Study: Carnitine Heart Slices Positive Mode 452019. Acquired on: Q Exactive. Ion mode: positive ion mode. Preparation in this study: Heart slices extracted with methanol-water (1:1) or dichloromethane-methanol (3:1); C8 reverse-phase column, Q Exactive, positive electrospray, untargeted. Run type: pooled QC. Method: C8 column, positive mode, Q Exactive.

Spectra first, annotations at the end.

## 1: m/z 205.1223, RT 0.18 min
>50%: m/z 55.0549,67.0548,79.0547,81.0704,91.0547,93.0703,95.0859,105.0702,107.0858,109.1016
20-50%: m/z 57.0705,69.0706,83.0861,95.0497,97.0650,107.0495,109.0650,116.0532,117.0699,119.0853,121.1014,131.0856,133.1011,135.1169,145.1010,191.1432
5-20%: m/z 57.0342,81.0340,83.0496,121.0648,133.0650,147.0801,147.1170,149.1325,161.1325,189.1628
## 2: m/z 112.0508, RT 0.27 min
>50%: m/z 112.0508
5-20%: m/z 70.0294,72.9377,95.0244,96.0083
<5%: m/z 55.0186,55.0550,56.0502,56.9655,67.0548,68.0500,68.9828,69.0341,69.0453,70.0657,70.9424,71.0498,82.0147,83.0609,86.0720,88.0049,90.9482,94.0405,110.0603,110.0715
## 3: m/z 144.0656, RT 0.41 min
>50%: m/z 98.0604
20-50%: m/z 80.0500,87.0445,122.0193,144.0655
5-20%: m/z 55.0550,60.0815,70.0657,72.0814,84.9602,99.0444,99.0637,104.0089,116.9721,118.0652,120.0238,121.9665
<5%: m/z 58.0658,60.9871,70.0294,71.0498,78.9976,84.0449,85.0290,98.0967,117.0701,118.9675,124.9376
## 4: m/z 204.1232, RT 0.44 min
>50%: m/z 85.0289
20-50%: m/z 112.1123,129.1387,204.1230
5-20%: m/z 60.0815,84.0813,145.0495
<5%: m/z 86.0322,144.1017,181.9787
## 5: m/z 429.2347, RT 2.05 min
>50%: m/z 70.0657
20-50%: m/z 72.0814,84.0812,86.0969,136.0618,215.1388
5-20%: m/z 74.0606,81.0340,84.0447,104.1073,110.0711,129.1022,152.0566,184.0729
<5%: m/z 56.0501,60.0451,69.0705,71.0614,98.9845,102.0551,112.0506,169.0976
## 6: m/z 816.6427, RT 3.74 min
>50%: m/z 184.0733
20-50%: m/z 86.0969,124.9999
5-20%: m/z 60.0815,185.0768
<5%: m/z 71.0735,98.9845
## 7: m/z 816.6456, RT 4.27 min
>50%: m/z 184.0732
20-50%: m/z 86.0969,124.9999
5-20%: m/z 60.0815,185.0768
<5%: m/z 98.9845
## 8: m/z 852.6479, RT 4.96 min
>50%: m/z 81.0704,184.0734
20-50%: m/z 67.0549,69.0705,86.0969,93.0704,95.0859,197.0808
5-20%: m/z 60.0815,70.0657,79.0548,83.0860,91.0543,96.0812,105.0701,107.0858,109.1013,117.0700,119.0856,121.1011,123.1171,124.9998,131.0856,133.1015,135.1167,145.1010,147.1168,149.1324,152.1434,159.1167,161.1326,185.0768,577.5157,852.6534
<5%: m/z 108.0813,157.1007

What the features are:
1 (205.1223): Ion formula probably C13H17O2+.
Peak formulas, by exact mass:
- 55.0549 C4H7+ loss of C9H10O2
- 57.0342 C3H5O+ loss of C10H12O
- 57.0705 C4H9+ loss of C9H8O2
- 67.0548 C5H7+ loss of C8H10O2
- 69.0706 C5H9+ loss of C8H8O2
- 79.0547 C6H7+ loss of C7H10O2
- 81.0340 C5H5O+ loss of C8H12O
- 81.0704 C6H9+ loss of C7H8O2
- 83.0496 C5H7O+ loss of C8H10O
- 83.0861 C6H11+ loss of C7H6O2
- 91.0547 C7H7+ loss of C6H10O2
- 93.0703 C7H9+ loss of C6H8O2
- 95.0497 C6H7O+ loss of C7H10O
- 95.0859 C7H11+ loss of C6H6O2
- 97.0650 C6H9O+ loss of C7H8O
- 105.0702 C8H9+ loss of C5H8O2
- 107.0495 C7H7O+ loss of C6H10O
- 107.0858 C8H11+ loss of C5H6O2
- 109.0650 C7H9O+ loss of C6H8O
- 109.1016 C8H13+ loss of C5H4O2
- 117.0699 C9H9+ loss of C4H8O2
- 119.0853 C9H11+ loss of C4H6O2
- 121.0648 C8H9O+ loss of C5H8O
- 121.1014 C9H13+ loss of C4H4O2
- 131.0856 C10H11+ loss of C3H6O2
- 133.0650 C9H9O+ loss of C4H8O
- 133.1011 C10H13+ loss of C3H4O2
- 135.1169 C10H15+ loss of C3H2O2
- 145.1010 C11H13+ loss of C2H4O2
- 147.0801 C10H11O+ loss of C3H6O
- 147.1170 C11H15+ loss of C2H2O2
- 149.1325 C11H17+ loss of C2O2
- 161.1325 C12H17+ loss of CO2
2 (112.0508): C4H6N3O+; most likely C4H5N3O as [M+H]+. No structure assigned. Class: Diazines.
Peak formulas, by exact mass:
- 55.0186 C3H3O+ loss of CH3N3
- 69.0453 C3H5N2+ loss of HNCO
- 70.0294 C3H4NO+ loss of CH2N2
- 94.0405 C4H4N3+ loss of H2O
- 95.0244 C4H3N2O+ loss of NH3
- 112.0508 C4H6N3O+ precursor
Candidates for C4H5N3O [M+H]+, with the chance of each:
- Isocytosine, Nc1nc(=O)cc[nH]1 (34%)
- Cytosine, N=c1ccnc(O)[nH]1 (13%)
- 1,3-dihydro-1,3,5-triazepin-2-one, O=C1NC=CN=CN1 (7%)
- something else (46%)
3 (144.0656): Composition C6H10NO3+; not identified further.
Peak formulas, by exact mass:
- 55.0550 C4H7+ loss of C2H3NO3
- 60.0815 C3H10N+ loss of C3O3
- 70.0657 C4H8N+ loss of C2H2O3
- 71.0498 C4H7O+ loss of C2H3NO2
- 72.0814 C4H10N+ loss of C2O3
- 80.0500 C5H6N+ loss of CH2O2 + H2O
- 85.0290 C4H5O2+ loss of C2H5NO
- 87.0445 C4H7O2+ loss of C2H3NO
- 98.0604 C5H8NO+ loss of CH2O2
- 99.0444 C5H7O2+ loss of CH3NO
- 144.0655 C6H10NO3+ precursor
4 (204.1232): Formula C9H17NO4, ion [M+H]+. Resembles Acetylcarnitine (O(C(C)=O)C(CC(=O)[O-])C[N+](C)(C)C) but not peak for peak; possibly an isomer.
Peak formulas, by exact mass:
- 60.0815 C3H10N+ loss of C6H8O4
- 84.0813 C5H10N+ loss of C4H8O4
- 85.0289 C4H5O2+ loss of C5H13NO2
- 144.1017 C7H14NO2+ loss of C2H4O2
- 145.0495 C6H9O4+ loss of C3H9N
- 204.1230 C9H18NO4+ precursor
5 (429.2347): C19H33N4O7+; most likely C19H32N4O7 as [M+H]+. No structure assigned.
Peak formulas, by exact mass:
- 56.0501 C3H6N+
- 70.0657 C4H8N+
- 72.0814 C4H10N+
- 74.0606 C3H8NO+
- 81.0340 C5H5O+
- 84.0447 C4H6NO+
- 84.0812 C5H10N+
- 86.0969 C5H12N+
- 104.1073 C5H14NO+
- 110.0711 C5H8N3+
- 129.1022 C6H13N2O+
- 136.0618 C4H10NO4+
- 152.0566 C4H10NO5+
- 184.0729 C7H10N3O3+
- 215.1388 C10H19N2O3+
6 (816.6427): phosphatidylcholine; PC 38:1; C46H90NO8P; [M+H]+.
Peak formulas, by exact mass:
- 60.0815 C3H10N+
- 86.0969 C5H12N+
- 124.9999 C2H6O4P+
- 184.0733 C5H15NO4P+
7 (816.6456): Lipid: PC 38:1 (C46H90NO8P, [M+H]+). Only the total of carbons and double bonds is known.
Peak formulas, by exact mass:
- 60.0815 C3H10N+
- 86.0969 C5H12N+
- 124.9999 C2H6O4P+
- 184.0732 C5H15NO4P+
8 (852.6479): Level 4: C49H91NO8P+.
Peak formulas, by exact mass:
- 60.0815 C3H10N+
- 67.0549 C5H7+
- 69.0705 C5H9+
- 70.0657 C4H8N+
- 79.0548 C6H7+
- 81.0704 C6H9+
- 83.0860 C6H11+
- 86.0969 C5H12N+
- 91.0543 C7H7+
- 93.0704 C7H9+
- 95.0859 C7H11+
- 96.0812 C6H10N+
- 105.0701 C8H9+
- 107.0858 C8H11+
- 108.0813 C7H10N+
- 109.1013 C8H13+
- 117.0700 C9H9+
- 119.0856 C9H11+
- 121.1011 C9H13+
- 123.1171 C9H15+
- 124.9998 C2H6O4P+
- 131.0856 C10H11+
- 133.1015 C10H13+
- 135.1167 C10H15+
- 145.1010 C11H13+
- 147.1168 C11H15+
- 149.1324 C11H17+
- 152.1434 C10H18N+
- 157.1007 C12H13+
- 159.1167 C12H15+
- 161.1326 C12H17+
- 184.0734 C5H15NO4P+
- 197.0808 C10H13O4+
- 852.6534 C49H91NO8P+ precursor
